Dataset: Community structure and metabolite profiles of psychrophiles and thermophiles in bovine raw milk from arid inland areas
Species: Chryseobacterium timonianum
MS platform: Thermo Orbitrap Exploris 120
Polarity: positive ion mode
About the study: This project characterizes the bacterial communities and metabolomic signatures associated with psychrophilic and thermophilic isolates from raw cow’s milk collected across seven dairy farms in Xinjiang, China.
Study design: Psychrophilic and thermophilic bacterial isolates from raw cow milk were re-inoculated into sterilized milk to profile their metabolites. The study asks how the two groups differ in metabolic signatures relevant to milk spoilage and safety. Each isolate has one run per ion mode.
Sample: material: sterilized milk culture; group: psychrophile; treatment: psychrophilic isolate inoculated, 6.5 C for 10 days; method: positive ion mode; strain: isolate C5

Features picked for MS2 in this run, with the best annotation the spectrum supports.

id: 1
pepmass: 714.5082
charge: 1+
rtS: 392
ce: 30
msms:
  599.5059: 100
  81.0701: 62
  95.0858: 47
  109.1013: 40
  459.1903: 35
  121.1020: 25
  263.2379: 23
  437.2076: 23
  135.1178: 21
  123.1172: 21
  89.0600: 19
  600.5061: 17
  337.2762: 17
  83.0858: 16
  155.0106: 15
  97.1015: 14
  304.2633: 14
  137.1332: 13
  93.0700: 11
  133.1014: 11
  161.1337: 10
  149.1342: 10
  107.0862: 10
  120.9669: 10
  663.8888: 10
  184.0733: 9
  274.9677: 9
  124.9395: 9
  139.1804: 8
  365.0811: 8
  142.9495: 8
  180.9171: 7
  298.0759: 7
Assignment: The ion is C37H74NNaO8P+. Likely class: Glycerophospholipids. Another ion of the same compound would help confirm this.
Annotated peaks: 81.0701: C6H9+; 83.0858: C6H11+; 93.0700: C7H9+; 95.0858: C7H11+; 97.1015: C7H13+; 107.0862: C8H11+; 109.1013: C8H13+; 121.1020: C9H13+; 123.1172: C9H15+; 133.1014: C10H13+; 135.1178: C10H15+; 137.1332: C10H17+; 161.1337: C12H17+; 263.2379: C18H31O+

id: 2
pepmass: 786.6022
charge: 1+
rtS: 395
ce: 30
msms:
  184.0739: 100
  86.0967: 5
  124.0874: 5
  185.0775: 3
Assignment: [M+H]+ of PC 36:2, C44H84NO8P (rule-based lipid annotation).
Annotated peaks: 86.0967: C5H12N+; 184.0739: C5H15NO4P+

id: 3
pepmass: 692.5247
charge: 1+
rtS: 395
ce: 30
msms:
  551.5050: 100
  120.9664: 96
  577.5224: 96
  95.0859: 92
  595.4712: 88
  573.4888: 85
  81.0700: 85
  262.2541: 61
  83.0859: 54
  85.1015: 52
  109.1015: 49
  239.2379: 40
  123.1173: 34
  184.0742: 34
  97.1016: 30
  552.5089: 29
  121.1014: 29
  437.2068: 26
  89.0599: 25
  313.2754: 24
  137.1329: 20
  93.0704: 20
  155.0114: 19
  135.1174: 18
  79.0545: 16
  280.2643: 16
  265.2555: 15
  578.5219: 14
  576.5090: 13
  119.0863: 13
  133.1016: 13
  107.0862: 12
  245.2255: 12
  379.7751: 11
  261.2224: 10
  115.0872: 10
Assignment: The ion is C37H75NO8P+. Likely class: Glycerophospholipids.
Annotated peaks: 79.0545: C6H7+; 81.0700: C6H9+; 83.0859: C6H11+; 85.1015: C6H13+; 93.0704: C7H9+; 95.0859: C7H11+; 97.1016: C7H13+; 107.0862: C8H11+; 109.1015: C8H13+; 119.0863: C9H11+; 121.1014: C9H13+; 123.1173: C9H15+; 133.1016: C10H13+; 135.1174: C10H15+; 137.1329: C10H17+; 155.0114: C3H8O5P+; 184.0742: C5H15NO4P+; 239.2379: C16H31O+; 261.2224: C18H29O+; 262.2541: C18H32N+; 280.2643: C18H34NO+; 313.2754: C19H37O3+; 551.5050: C35H67O4+ (C2H8NO4P lost); 595.4712: C32H68O7P+ (C5H7NO lost)

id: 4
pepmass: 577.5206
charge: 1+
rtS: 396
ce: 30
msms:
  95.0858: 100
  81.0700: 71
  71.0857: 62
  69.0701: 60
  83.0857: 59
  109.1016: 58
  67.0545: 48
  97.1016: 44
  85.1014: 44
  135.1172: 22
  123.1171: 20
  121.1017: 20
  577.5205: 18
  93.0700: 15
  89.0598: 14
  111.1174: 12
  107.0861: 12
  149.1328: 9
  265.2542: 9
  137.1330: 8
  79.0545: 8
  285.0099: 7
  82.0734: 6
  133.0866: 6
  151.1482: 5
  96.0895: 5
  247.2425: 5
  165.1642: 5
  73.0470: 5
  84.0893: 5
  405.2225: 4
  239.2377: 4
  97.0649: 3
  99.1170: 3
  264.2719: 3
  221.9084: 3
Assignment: The ion is C37H69O4+. Likely class: Glycerolipids.
Annotated peaks: 67.0545: C5H7+; 69.0701: C5H9+; 71.0857: C5H11+; 79.0545: C6H7+; 81.0700: C6H9+; 83.0857: C6H11+; 85.1014: C6H13+; 93.0700: C7H9+; 95.0858: C7H11+; 97.1016: C7H13+; 107.0861: C8H11+; 109.1016: C8H13+; 111.1174: C8H15+; 121.1017: C9H13+; 123.1171: C9H15+; 135.1172: C10H15+; 137.1330: C10H17+; 149.1328: C11H17+; 151.1482: C11H19+; 165.1642: C12H21+; 239.2377: C16H31O+; 247.2425: C18H31+; 265.2542: C18H33O+; 577.5205: C37H69O4+ precursor

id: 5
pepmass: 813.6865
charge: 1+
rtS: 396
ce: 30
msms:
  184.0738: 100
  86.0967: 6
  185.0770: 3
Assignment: SM 42:2;O2, C47H93N2O6P, [M+H]+; sphingomyelin by its class-specific fragments.
Annotated peaks: 86.0967: C5H12N+; 184.0738: C5H15NO4P+

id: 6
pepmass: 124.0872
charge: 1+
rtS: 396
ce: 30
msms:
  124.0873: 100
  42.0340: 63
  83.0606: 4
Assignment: Likely formula C6H9N3 ([M+H]+, ion C6H10N3+).
Annotated peaks: 42.0340: C2H4N+ (C4H6N2 lost); 83.0606: C4H7N2+ (C2H3N lost); 124.0873: C6H10N3+ precursor
Chance of each structure for C6H9N3 [M+H]+: 2,4,6-trimethyl-1,3,5-triazine, Cc1nc(C)nc(C)n1, p=0.43; 3,3'-Iminobispropanenitrile, N#CCCNCCC#N, p=0.10; 2,5-dimethylpyrimidin-4-amine, Cc1ncc(C)c(N)n1, p=0.03; something else, p=0.44

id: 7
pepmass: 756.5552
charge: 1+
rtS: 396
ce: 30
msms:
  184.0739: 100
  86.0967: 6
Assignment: Level 3: PC 34:3 | C42H78NO8P | [M+H]+.
Annotated peaks: 86.0967: C5H12N+; 184.0739: C5H15NO4P+

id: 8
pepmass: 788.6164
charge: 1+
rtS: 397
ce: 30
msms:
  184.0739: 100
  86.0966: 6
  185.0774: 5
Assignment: Lipid PC 36:1 (C44H86NO8P, [M+H]+); chains and positions are not fixed.
Annotated peaks: 86.0966: C5H12N+; 184.0739: C5H15NO4P+

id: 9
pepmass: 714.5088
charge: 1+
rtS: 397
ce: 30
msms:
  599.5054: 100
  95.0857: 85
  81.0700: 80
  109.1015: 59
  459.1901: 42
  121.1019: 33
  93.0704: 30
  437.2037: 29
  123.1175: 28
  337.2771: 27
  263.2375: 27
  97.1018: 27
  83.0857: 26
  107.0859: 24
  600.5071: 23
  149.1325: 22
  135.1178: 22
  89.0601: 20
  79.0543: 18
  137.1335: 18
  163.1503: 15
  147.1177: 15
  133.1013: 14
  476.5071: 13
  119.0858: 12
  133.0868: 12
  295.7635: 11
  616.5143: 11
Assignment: The ion is C39H73NO8P+. Likely class: Glycerophospholipids.
Annotated peaks: 79.0543: C6H7+; 81.0700: C6H9+; 83.0857: C6H11+; 93.0704: C7H9+; 95.0857: C7H11+; 97.1018: C7H13+; 107.0859: C8H11+; 109.1015: C8H13+; 119.0858: C9H11+; 121.1019: C9H13+; 123.1175: C9H15+; 133.1013: C10H13+; 135.1178: C10H15+; 137.1335: C10H17+; 147.1177: C11H15+; 149.1325: C11H17+; 263.2375: C18H31O+; 337.2771: C24H35N+•

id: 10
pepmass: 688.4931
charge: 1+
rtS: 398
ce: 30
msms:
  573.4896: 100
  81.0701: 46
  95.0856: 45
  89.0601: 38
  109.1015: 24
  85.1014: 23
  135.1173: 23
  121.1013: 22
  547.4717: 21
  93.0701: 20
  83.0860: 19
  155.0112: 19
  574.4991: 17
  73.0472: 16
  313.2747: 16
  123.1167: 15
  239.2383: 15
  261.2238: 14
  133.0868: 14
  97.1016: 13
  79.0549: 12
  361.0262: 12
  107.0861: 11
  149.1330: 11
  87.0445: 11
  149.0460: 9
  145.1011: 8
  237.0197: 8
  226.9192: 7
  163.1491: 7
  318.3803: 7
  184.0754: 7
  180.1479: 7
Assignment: The ion is C37H71NO8P+. Likely class: Glycerophospholipids.
Annotated peaks: 79.0549: C6H7+; 81.0701: C6H9+; 83.0860: C6H11+; 85.1014: C6H13+; 87.0445: C4H7O2+; 93.0701: C7H9+; 95.0856: C7H11+; 97.1016: C7H13+; 107.0861: C8H11+; 109.1015: C8H13+; 121.1013: C9H13+; 123.1167: C9H15+; 135.1173: C10H15+; 145.1011: C11H13+; 149.1330: C11H17+; 155.0112: C3H8O5P+; 163.1491: C12H19+; 184.0754: C12H10NO+; 239.2383: C16H31O+; 313.2747: C19H37O3+; 574.4991: C33H69NO4P+ (C4H2O4 lost)

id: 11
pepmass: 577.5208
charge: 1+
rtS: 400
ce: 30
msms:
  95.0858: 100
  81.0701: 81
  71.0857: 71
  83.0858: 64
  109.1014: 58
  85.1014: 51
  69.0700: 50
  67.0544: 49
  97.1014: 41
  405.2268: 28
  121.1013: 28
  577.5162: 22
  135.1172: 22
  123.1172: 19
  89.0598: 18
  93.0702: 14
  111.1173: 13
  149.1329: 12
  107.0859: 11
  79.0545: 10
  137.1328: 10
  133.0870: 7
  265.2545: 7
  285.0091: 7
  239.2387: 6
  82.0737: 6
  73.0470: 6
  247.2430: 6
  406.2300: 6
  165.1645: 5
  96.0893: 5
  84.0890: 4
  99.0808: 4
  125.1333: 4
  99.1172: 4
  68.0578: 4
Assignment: The ion is C37H69O4+. Likely class: Glycerolipids.
Annotated peaks: 67.0544: C5H7+; 69.0700: C5H9+; 71.0857: C5H11+; 79.0545: C6H7+; 81.0701: C6H9+; 83.0858: C6H11+; 85.1014: C6H13+; 93.0702: C7H9+; 95.0858: C7H11+; 97.1014: C7H13+; 107.0859: C8H11+; 109.1014: C8H13+; 111.1173: C8H15+; 121.1013: C9H13+; 123.1172: C9H15+; 135.1172: C10H15+; 137.1328: C10H17+; 149.1329: C11H17+; 165.1645: C12H21+; 247.2430: C18H31+; 577.5162: C37H69O4+ precursor

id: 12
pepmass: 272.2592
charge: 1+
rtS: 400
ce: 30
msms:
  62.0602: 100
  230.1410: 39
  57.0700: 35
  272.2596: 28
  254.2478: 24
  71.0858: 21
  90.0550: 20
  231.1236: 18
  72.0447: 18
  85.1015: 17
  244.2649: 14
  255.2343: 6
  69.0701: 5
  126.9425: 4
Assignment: [M+H]+ of NAE 14:0, C16H33NO2 (rule-based lipid annotation).
Annotated peaks: 57.0700: C4H9+; 62.0602: C2H8NO+; 69.0701: C5H9+; 71.0858: C5H11+; 72.0447: C3H6NO+; 85.1015: C6H13+ (C10H21NO2 lost); 90.0550: C3H8NO2+ (C13H26 lost); 244.2649: C15H34NO+ (CO lost); 254.2478: C16H32NO+ (H2O lost); 272.2596: C16H34NO2+ precursor

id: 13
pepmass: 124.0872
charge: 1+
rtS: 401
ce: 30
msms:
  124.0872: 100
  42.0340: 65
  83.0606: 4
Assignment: Likely formula C6H9N3 ([M+H]+, ion C6H10N3+).
Annotated peaks: 42.0340: C2H4N+ (C4H6N2 lost); 83.0606: C4H7N2+ (C2H3N lost); 124.0872: C6H10N3+ precursor
Chance of each structure for C6H9N3 [M+H]+: 2,4,6-trimethyl-1,3,5-triazine, Cc1nc(C)nc(C)n1, p=0.43; 3,3'-Iminobispropanenitrile, N#CCCNCCC#N, p=0.10; 2,5-dimethylpyrimidin-4-amine, Cc1ncc(C)c(N)n1, p=0.03; something else, p=0.44

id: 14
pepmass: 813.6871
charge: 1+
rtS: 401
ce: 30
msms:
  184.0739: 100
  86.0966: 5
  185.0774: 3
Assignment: Lipid: SM 42:2;O2 (C47H93N2O6P, [M+H]+). Only the total of carbons and double bonds is known.
Annotated peaks: 86.0966: C5H12N+; 184.0739: C5H15NO4P+

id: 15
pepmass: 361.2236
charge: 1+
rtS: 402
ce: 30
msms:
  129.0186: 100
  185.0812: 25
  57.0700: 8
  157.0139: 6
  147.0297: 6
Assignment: Putatively Tributyl citrate (C18H32O7, [M+H]+): CCCCOC(=O)CC(O)(CC(=O)OCCCC)C(=O)OCCCC. Compound class: Carboxylic acids and derivatives.
Annotated peaks: 57.0700: C4H9+ (piece *CCCC); 129.0186: C5H5O4+; 157.0139: C6H5O5+; 185.0812: C9H13O4+ (C9H20O3 lost)

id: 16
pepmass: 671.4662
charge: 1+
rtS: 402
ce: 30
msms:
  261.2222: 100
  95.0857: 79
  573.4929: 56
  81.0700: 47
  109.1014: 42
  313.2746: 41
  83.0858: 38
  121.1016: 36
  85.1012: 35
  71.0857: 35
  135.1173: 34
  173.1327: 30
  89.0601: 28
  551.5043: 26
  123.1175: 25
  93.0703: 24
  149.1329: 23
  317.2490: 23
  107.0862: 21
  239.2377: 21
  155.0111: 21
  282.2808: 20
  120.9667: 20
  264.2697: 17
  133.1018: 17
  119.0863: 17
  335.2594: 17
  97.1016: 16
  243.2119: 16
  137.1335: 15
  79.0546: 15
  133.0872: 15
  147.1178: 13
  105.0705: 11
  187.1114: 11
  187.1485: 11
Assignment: Likely formula C37H67O8P ([M+H]+, ion C37H68O8P+). Likely class: Glycerophospholipids.
Annotated peaks: 71.0857: C5H11+; 79.0546: C6H7+; 81.0700: C6H9+; 83.0858: C6H11+; 85.1012: C6H13+; 93.0703: C7H9+; 95.0857: C7H11+; 97.1016: C7H13+; 105.0705: C8H9+; 107.0862: C8H11+; 109.1014: C8H13+; 119.0863: C9H11+; 121.1016: C9H13+; 123.1175: C9H15+; 133.1018: C10H13+; 135.1173: C10H15+; 137.1335: C10H17+; 147.1178: C11H15+; 149.1329: C11H17+; 155.0111: C3H8O5P+; 173.1327: C13H17+; 187.1114: C13H15O+; 187.1485: C14H19+; 239.2377: C16H31O+; 243.2119: C18H27+; 261.2222: C18H29O+; 313.2746: C19H37O3+; 317.2490: C21H33O2+; 335.2594: C21H35O3+; 551.5043: C35H67O4+ (C2HO4P lost)

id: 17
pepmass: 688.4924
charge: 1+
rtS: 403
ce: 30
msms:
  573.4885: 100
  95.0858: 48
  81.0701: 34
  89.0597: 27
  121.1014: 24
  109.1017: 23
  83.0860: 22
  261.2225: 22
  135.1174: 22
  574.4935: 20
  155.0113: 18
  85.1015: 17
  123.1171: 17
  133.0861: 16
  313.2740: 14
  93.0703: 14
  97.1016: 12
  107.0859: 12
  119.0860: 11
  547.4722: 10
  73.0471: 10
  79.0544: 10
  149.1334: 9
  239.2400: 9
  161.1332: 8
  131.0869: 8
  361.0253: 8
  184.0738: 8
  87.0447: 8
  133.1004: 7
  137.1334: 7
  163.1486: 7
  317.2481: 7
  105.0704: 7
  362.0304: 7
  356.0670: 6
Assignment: The ion is C37H71NO8P+. Likely class: Glycerophospholipids.
Annotated peaks: 79.0544: C6H7+; 81.0701: C6H9+; 83.0860: C6H11+; 85.1015: C6H13+; 87.0447: C4H7O2+; 93.0703: C7H9+; 95.0858: C7H11+; 97.1016: C7H13+; 105.0704: C8H9+; 107.0859: C8H11+; 109.1017: C8H13+; 119.0860: C9H11+; 121.1014: C9H13+; 123.1171: C9H15+; 131.0869: C10H11+; 135.1174: C10H15+; 137.1334: C10H17+; 149.1334: C11H17+; 155.0113: C3H8O5P+; 161.1332: C12H17+; 163.1486: C12H19+; 184.0738: C5H15NO4P+; 261.2225: C18H29O+; 313.2740: C19H37O3+; 317.2481: C21H33O2+; 547.4722: C35H63O4+ (C2H8NO4P lost)

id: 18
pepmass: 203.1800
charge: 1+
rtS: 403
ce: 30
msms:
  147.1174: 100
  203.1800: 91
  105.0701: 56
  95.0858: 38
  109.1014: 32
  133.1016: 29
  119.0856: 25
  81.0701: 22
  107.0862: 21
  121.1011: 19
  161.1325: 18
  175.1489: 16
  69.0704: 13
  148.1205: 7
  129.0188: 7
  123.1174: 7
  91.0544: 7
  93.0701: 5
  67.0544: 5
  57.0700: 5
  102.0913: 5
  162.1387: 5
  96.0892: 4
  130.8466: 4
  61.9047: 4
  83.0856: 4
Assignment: The ion is C15H23+.
Annotated peaks: 57.0700: C4H9+ (C11H14 lost); 67.0544: C5H7+ (C10H16 lost); 69.0704: C5H9+ (C10H14 lost); 81.0701: C6H9+ (C9H14 lost); 83.0856: C6H11+ (C9H12 lost); 91.0544: C7H7+ (C8H16 lost); 93.0701: C7H9+ (C8H14 lost); 95.0858: C7H11+ (C8H12 lost); 105.0701: C8H9+ (C7H14 lost); 107.0862: C8H11+ (C7H12 lost); 109.1014: C8H13+ (C7H10 lost); 119.0856: C9H11+ (C6H12 lost); 121.1011: C9H13+ (C6H10 lost); 123.1174: C9H15+ (C6H8 lost); 133.1016: C10H13+ (C5H10 lost); 147.1174: C11H15+ (C4H8 lost); 161.1325: C12H17+ (C3H6 lost); 175.1489: C13H19+ (C2H4 lost); 203.1800: C15H23+ precursor
